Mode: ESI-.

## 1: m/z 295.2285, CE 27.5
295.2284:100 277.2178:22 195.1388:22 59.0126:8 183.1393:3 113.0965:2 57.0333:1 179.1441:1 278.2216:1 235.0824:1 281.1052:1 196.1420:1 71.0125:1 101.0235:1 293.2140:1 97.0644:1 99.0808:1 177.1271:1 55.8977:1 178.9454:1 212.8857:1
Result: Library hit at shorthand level: FA 18:2;O | C18H32O3 | [M-H]-. Belongs to fatty acid. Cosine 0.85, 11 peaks.
Peak formulas, by exact mass: 113.0965: C7H13O-; 179.1441: C12H19O-; 195.1388: C12H19O2-; 277.2178: C18H29O2- (H2O lost); 295.2284: C18H31O3- (precursor)

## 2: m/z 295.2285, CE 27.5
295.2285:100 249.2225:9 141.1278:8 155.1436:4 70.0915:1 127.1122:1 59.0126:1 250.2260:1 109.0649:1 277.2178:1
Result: Lipid FA 18:2;O (C18H32O3, [M-H]-), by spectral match. Class: fatty acid. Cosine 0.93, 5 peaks.
Peak formulas, by exact mass: 127.1122: C8H15O-; 141.1278: C9H17O-; 155.1436: C10H19O-; 249.2225: C17H29O- (CH2O2 lost); 277.2178: C18H29O2- (H2O lost); 295.2285: C18H31O3- (precursor)

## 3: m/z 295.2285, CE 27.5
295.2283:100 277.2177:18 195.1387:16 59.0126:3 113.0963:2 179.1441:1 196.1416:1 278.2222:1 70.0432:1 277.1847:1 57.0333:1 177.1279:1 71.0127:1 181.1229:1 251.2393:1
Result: The ion is C18H31O3-. Class: Fatty Acyls. Estimated probability 1.00.
Peak formulas, by exact mass: 113.0963: C7H13O-; 179.1441: C12H19O-; 195.1387: C12H19O2-; 277.2177: C18H29O2- (H2O lost); 295.2283: C18H31O3- (precursor)

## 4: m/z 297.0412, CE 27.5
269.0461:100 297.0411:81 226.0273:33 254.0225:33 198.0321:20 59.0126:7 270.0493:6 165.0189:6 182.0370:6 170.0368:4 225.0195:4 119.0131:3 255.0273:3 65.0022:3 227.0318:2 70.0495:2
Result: Ion C16H9O6-, likely [M-H]- of C16H10O6; structure open. Estimated probability 0.99.
Peak formulas, by exact mass: 165.0189: C8H5O4-; 269.0461: C15H9O5- (CO lost); 297.0411: C16H9O6- (precursor)

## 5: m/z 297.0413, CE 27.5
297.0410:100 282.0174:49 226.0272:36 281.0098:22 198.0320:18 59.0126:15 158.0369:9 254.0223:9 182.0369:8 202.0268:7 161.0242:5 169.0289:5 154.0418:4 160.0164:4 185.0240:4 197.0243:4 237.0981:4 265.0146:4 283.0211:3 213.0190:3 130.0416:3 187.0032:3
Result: Ion C16H9O6-, likely [M-H]- of C16H10O6; structure open. Estimated probability 0.97.
Peak formulas, by exact mass: 158.0369: C10H6O2-•; 161.0242: C9H5O3-; 202.0268: C11H6O4-•; 297.0410: C16H9O6- (precursor)

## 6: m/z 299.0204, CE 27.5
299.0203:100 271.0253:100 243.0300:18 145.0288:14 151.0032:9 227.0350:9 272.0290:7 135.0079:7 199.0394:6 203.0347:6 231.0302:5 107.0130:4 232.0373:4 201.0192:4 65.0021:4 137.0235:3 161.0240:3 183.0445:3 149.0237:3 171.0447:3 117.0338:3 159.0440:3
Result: Ion C15H7O7-, likely [M-H]- of C15H8O7; structure open. Estimated probability 0.96.
Peak formulas, by exact mass: 199.0394: C12H7O3- (C3O4 lost); 227.0350: C13H7O4- (C2O3 lost); 243.0300: C13H7O5- (C2O2 lost); 299.0203: C15H7O7- (precursor)
Chance of each structure for C15H8O7 [M-H]-: 0.12 O=c1c2c(O)cc(O)cc2oc2oc3cc(O)c(O)cc3c12 (in silico); 0.05 Demethylwedelolactone, O=c1oc2cc(O)cc(O)c2c2oc3cc(O)c(O)cc3c12; 0.04 Isodemethylwedelolactone, O=c1oc2c(O)cc(O)cc2c2oc3cc(O)c(O)cc3c12; 0.79 not listed

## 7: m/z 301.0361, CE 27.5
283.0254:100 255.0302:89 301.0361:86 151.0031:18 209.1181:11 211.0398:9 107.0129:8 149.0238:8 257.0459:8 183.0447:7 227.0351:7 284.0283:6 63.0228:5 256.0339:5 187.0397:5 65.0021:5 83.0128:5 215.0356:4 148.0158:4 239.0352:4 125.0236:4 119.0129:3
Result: The ion is C15H9O7-. Estimated probability 1.00.
Peak formulas, by exact mass: 149.0238: C8H5O3-; 183.0447: C12H7O2-; 187.0397: C11H7O3-; 211.0398: C13H7O3- (C2H2O4 lost); 215.0356: C12H7O4- (C3H2O3 lost); 227.0351: C13H7O4- (C2H2O3 lost); 257.0459: C14H9O5- (CO2 lost); 301.0361: C15H9O7- (precursor)

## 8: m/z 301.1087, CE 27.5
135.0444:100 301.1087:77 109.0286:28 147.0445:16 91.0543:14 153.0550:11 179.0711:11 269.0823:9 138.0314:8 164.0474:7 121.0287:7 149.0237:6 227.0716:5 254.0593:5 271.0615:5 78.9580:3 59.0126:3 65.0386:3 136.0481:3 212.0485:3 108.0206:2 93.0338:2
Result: Ion C17H17O5-, likely [M-H]- of C17H18O5; structure open. Estimated probability 1.00.
Peak formulas, by exact mass: 121.0287: C7H5O2-; 135.0444: C8H7O2-; 147.0445: C9H7O2-; 149.0237: C8H5O3-; 153.0550: C8H9O3-; 179.0711: C10H11O3-; 227.0716: C14H11O3- (C3H6O2 lost); 269.0823: C16H13O4- (CH4O lost); 271.0615: C15H11O5- (C2H6 lost); 301.1087: C17H17O5- (precursor)
Chance of each structure for C17H18O5 [M-H]-: 0.09 lotisoflavan, COc1cc(OC)c2c(c1)OCC(c1ccc(O)cc1O)C2; 0.03 COc1cc(O)c(C2COc3cc(O)ccc3C2)c(OC)c1 (in silico); 0.88 not listed

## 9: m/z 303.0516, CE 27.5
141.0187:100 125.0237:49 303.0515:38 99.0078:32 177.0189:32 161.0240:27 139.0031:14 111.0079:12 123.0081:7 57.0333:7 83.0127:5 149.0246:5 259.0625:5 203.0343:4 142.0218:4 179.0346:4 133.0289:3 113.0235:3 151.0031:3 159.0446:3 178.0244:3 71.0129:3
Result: The ion is C15H11O7-. Estimated probability 1.00.
Peak formulas, by exact mass: 125.0237: C6H5O3-; 141.0187: C6H5O4-; 149.0246: C8H5O3-; 161.0240: C9H5O3-; 177.0189: C9H5O4-; 203.0343: C11H7O4-; 303.0515: C15H11O7- (precursor)

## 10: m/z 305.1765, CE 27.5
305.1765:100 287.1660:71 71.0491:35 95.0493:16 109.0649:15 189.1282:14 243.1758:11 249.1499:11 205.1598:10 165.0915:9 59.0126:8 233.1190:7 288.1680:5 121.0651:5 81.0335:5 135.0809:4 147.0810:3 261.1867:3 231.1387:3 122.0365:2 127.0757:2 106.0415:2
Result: Ion C18H25O4-, likely [M-H]- of C18H26O4; structure open. Estimated probability 0.99.
Peak formulas, by exact mass: 121.0651: C8H9O-; 135.0809: C9H11O-; 147.0810: C10H11O-; 165.0915: C10H13O2-; 189.1282: C13H17O-; 205.1598: C14H21O-; 233.1190: C14H17O3- (C4H8O lost); 243.1758: C17H23O- (CH2O3 lost); 249.1499: C15H21O3- (C3H4O lost); 261.1867: C17H25O2- (CO2 lost); 287.1660: C18H23O3- (H2O lost); 305.1765: C18H25O4- (precursor)
Chance of each structure for C18H26O4 [M-H]-: 0.09 CCC(O)C=CC1C(=O)C=CC1CC=CCCCCC(=O)O; 0.05 CCC(=O)C=CC1=C(CCCCCCCC(=O)O)C(=O)CC1 (in silico); 0.86 not listed

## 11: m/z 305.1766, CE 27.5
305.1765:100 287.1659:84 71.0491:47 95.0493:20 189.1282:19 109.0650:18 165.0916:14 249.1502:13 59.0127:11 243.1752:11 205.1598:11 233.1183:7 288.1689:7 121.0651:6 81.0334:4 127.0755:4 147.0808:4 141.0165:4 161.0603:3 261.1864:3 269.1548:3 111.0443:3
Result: Ion C18H25O4-, likely [M-H]- of C18H26O4; structure open. Estimated probability 0.99.
Peak formulas, by exact mass: 109.0650: C7H9O-; 121.0651: C8H9O-; 147.0808: C10H11O-; 165.0916: C10H13O2-; 189.1282: C13H17O-; 205.1598: C14H21O-; 233.1183: C14H17O3- (C4H8O lost); 243.1752: C17H23O- (CH2O3 lost); 249.1502: C15H21O3- (C3H4O lost); 287.1659: C18H23O3- (H2O lost); 305.1765: C18H25O4- (precursor)
Chance of each structure for C18H26O4 [M-H]-: 0.09 CCC(O)C=CC1C(=O)C=CC1CC=CCCCCC(=O)O; 0.05 CCC(=O)C=CC1=C(CCCCCCCC(=O)O)C(=O)CC1 (in silico); 0.86 not listed

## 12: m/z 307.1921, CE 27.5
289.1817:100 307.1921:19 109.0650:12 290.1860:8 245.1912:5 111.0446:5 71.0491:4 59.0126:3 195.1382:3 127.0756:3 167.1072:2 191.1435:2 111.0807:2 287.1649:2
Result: The ion is C18H27O4-. Estimated probability 1.00.
Peak formulas, by exact mass: 109.0650: C7H9O-; 111.0446: C6H7O2-; 245.1912: C17H25O- (CH2O3 lost); 289.1817: C18H25O3- (H2O lost); 307.1921: C18H27O4- (precursor)

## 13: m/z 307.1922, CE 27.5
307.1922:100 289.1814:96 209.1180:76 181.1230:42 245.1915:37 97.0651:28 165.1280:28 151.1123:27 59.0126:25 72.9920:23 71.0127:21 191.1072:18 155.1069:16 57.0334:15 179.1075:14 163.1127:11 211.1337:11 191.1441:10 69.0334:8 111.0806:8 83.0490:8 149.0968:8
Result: The ion is C18H27O4-. Estimated probability 1.00.
Peak formulas, by exact mass: 97.0651: C6H9O-; 111.0806: C7H11O-; 149.0968: C10H13O-; 151.1123: C10H15O-; 163.1127: C11H15O-; 165.1280: C11H17O-; 179.1075: C11H15O2-; 181.1230: C11H17O2-; 191.1072: C12H15O2-; 191.1441: C13H19O-; 209.1180: C12H17O3- (C6H10O lost); 211.1337: C12H19O3- (C6H8O lost); 245.1915: C17H25O- (CH2O3 lost); 289.1814: C18H25O3- (H2O lost); 307.1922: C18H27O4- (precursor)

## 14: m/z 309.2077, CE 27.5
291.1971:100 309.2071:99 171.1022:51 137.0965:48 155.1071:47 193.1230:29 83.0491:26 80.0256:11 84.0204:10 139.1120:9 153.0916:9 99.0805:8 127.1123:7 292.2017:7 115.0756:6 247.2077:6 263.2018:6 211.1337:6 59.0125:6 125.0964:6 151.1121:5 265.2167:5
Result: The ion is C18H29O4-. Estimated probability 1.00.
Peak formulas, by exact mass: 115.0756: C6H11O2-; 125.0964: C8H13O-; 127.1123: C8H15O-; 137.0965: C9H13O-; 139.1120: C9H15O-; 151.1121: C10H15O-; 153.0916: C9H13O2-; 155.1071: C9H15O2-; 171.1022: C9H15O3-; 193.1230: C12H17O2-; 211.1337: C12H19O3- (C6H10O lost); 247.2077: C17H27O- (CH2O3 lost); 263.2018: C17H27O2- (CH2O2 lost); 265.2167: C17H29O2- (CO2 lost); 291.1971: C18H27O3- (H2O lost); 309.2071: C18H29O4- (precursor)

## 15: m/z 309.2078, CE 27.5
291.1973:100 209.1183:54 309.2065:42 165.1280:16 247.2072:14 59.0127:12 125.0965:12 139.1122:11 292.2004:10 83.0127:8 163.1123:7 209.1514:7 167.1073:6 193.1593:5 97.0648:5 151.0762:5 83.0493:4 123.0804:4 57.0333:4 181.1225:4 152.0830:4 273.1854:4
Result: The ion is C18H29O4-. Estimated probability 1.00.
Peak formulas, by exact mass: 125.0965: C8H13O-; 139.1122: C9H15O-; 151.0762: C9H11O2-; 163.1123: C11H15O-; 165.1280: C11H17O-; 167.1073: C10H15O2-; 193.1593: C13H21O-; 209.1183: C12H17O3-; 247.2072: C17H27O- (CH2O3 lost); 291.1973: C18H27O3- (H2O lost); 309.2065: C18H29O4- (precursor)

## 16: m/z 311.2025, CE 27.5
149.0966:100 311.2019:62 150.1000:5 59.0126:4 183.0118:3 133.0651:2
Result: Ion C21H27O2-, likely [M-H]- of C21H28O2; structure open. Class: Benzene and substituted derivatives. Estimated probability 0.99.
Peak formulas, by exact mass: 149.0966: C10H13O-; 311.2019: C21H27O2- (precursor)
Chance of each structure for C21H28O2 [M-H]-: 0.13 4-tert-butyl-2-[(5-tert-butyl-2-hydroxyphenyl)methyl]phenol, CC(C)(C)c1ccc(O)c(Cc2cc(C(C)(C)C)ccc2O)c1; 0.09 Cc1ccc(C(C)C)c(O)c1Cc1c(C)ccc(C(C)C)c1O; 0.05 2-tert-butyl-6-[(3-tert-butyl-2-hydroxyphenyl)methyl]phenol, CC(C)(C)c1cccc(Cc2cccc(C(C)(C)C)c2O)c1O; 0.04 4-butan-2-yl-2-[(5-butan-2-yl-2-hydroxyphenyl)methyl]phenol, CCC(C)c1ccc(O)c(Cc2cc(C(C)CC)ccc2O)c1; 0.03 Cc1cc(Cc2cc(C)c(C(C)C)cc2O)c(O)cc1C(C)C; 0.66 not listed

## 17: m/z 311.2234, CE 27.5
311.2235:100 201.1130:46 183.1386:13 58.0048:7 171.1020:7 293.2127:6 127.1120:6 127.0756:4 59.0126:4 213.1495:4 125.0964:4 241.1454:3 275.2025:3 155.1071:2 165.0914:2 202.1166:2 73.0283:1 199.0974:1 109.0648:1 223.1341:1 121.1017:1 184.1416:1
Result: The ion is C18H31O4-. Class: Fatty Acyls. Estimated probability 1.00.
Peak formulas, by exact mass: 125.0964: C8H13O-; 127.0756: C7H11O2-; 127.1120: C8H15O-; 155.1071: C9H15O2-; 165.0914: C10H13O2-; 171.1020: C9H15O3-; 183.1386: C11H19O2-; 201.1130: C10H17O4-; 213.1495: C12H21O3- (C6H10O lost); 241.1454: C13H21O4- (C5H10 lost); 275.2025: C18H27O2- (2 H2O lost); 293.2127: C18H29O3- (H2O lost); 311.2235: C18H31O4- (precursor)

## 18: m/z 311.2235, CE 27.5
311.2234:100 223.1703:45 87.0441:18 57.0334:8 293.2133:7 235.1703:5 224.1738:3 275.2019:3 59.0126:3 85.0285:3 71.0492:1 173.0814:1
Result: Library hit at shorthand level: FA 18:2;O2 | C18H32O4 | [M-H]-. (fatty acid). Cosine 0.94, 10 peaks.
Peak formulas, by exact mass: 223.1703: C14H23O2- (C4H8O2 lost); 235.1703: C15H23O2- (C3H8O2 lost); 275.2019: C18H27O2- (2 H2O lost); 293.2133: C18H29O3- (H2O lost); 311.2234: C18H31O4- (precursor)

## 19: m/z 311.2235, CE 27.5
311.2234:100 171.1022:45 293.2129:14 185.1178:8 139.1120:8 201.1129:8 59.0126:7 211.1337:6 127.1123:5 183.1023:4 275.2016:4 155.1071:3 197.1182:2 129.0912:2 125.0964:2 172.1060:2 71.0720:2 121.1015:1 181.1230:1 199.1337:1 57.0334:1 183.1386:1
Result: The ion is C18H31O4-. Estimated probability 1.00.
Peak formulas, by exact mass: 125.0964: C8H13O-; 127.1123: C8H15O-; 129.0912: C7H13O2-; 139.1120: C9H15O-; 155.1071: C9H15O2-; 171.1022: C9H15O3-; 183.1023: C10H15O3-; 185.1178: C10H17O3-; 197.1182: C11H17O3-; 201.1129: C10H17O4-; 211.1337: C12H19O3-; 275.2016: C18H27O2- (2 H2O lost); 293.2129: C18H29O3- (H2O lost); 311.2234: C18H31O4- (precursor)

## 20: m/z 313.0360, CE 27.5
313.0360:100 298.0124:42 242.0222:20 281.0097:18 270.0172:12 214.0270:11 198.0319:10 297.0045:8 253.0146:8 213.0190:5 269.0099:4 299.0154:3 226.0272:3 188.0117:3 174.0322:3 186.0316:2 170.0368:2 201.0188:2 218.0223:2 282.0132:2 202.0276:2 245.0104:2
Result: C16H10O7, [M-H]-: Wedelolactone or an isomer (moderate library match). COc1cc(O)c2c(c1)oc(=O)c1c3cc(O)c(O)cc3oc21. Class: Phenylpropanoids and polyketides > Isoflavonoids.

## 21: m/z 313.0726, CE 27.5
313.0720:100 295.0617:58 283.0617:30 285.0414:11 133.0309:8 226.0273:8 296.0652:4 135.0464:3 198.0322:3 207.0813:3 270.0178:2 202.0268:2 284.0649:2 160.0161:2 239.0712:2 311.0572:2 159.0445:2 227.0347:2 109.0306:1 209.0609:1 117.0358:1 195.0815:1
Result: The ion is C17H13O6-. Estimated probability 0.97.
Peak formulas, by exact mass: 207.0813: C15H11O-; 283.0617: C16H11O5- (CH2O lost); 285.0414: C15H9O6- (C2H4 lost); 295.0617: C17H11O5- (H2O lost); 313.0720: C17H13O6- (precursor)

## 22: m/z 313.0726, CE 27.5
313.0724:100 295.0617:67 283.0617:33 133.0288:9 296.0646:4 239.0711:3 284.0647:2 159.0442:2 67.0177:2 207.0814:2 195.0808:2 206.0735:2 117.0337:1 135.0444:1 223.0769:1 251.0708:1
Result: The ion is C17H13O6-. Estimated probability 0.97.
Peak formulas, by exact mass: 133.0288: C8H5O2-; 283.0617: C16H11O5- (CH2O lost); 295.0617: C17H11O5- (H2O lost); 313.0724: C17H13O6- (precursor)

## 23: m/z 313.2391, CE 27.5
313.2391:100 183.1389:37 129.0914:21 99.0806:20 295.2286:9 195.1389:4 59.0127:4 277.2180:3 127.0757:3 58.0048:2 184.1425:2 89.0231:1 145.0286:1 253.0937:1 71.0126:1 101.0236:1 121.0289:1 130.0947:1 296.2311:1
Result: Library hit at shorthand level: FA 18:1;O2 | C18H34O4 | [M-H]-. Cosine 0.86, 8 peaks.
Peak formulas, by exact mass: 127.0757: C7H11O2-; 129.0914: C7H13O2-; 183.1389: C11H19O2-; 195.1389: C12H19O2-; 277.2180: C18H29O2- (2 H2O lost); 295.2286: C18H31O3- (H2O lost); 313.2391: C18H33O4- (precursor)

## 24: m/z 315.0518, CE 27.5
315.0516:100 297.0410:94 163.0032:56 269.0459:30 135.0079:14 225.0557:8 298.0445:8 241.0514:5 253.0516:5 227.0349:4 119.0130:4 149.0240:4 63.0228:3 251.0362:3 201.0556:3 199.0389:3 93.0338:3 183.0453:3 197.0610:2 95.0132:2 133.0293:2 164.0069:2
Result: The ion is C16H11O7-. Estimated probability 0.98.
Peak formulas, by exact mass: 149.0240: C8H5O3-; 225.0557: C14H9O3- (C2H2O4 lost); 227.0349: C13H7O4- (C3H4O3 lost); 241.0514: C14H9O4- (C2H2O3 lost); 253.0516: C15H9O4- (CH2O3 lost); 269.0459: C15H9O5- (CH2O2 lost); 297.0410: C16H9O6- (H2O lost); 315.0516: C16H11O7- (precursor)

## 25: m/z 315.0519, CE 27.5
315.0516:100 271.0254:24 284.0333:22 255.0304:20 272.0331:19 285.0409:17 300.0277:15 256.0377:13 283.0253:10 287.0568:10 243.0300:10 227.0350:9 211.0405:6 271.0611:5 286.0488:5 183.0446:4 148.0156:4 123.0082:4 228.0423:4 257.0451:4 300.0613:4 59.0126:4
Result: The ion is C16H11O7-. Estimated probability 1.00.
Peak formulas, by exact mass: 183.0446: C12H7O2-; 211.0405: C13H7O3-; 227.0350: C13H7O4- (C3H4O3 lost); 228.0423: C13H8O4-•; 243.0300: C13H7O5- (C3H4O2 lost); 256.0377: C14H8O5-•; 257.0451: C14H9O5- (C2H2O2 lost); 271.0611: C15H11O5- (CO2 lost); 272.0331: C14H8O6-•; 284.0333: C15H8O6-•; 285.0409: C15H9O6- (CH2O lost); 286.0488: C15H10O6-•; 287.0568: C15H11O6- (CO lost); 300.0277: C15H8O7-•; 315.0516: C16H11O7- (precursor)

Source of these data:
Source given for the study: Ormosia hosiei
Mass spectrometer: Q Exactive
Data set: Reference metabolome of Ormosia hosiei, several tissues, redundant spectra removed
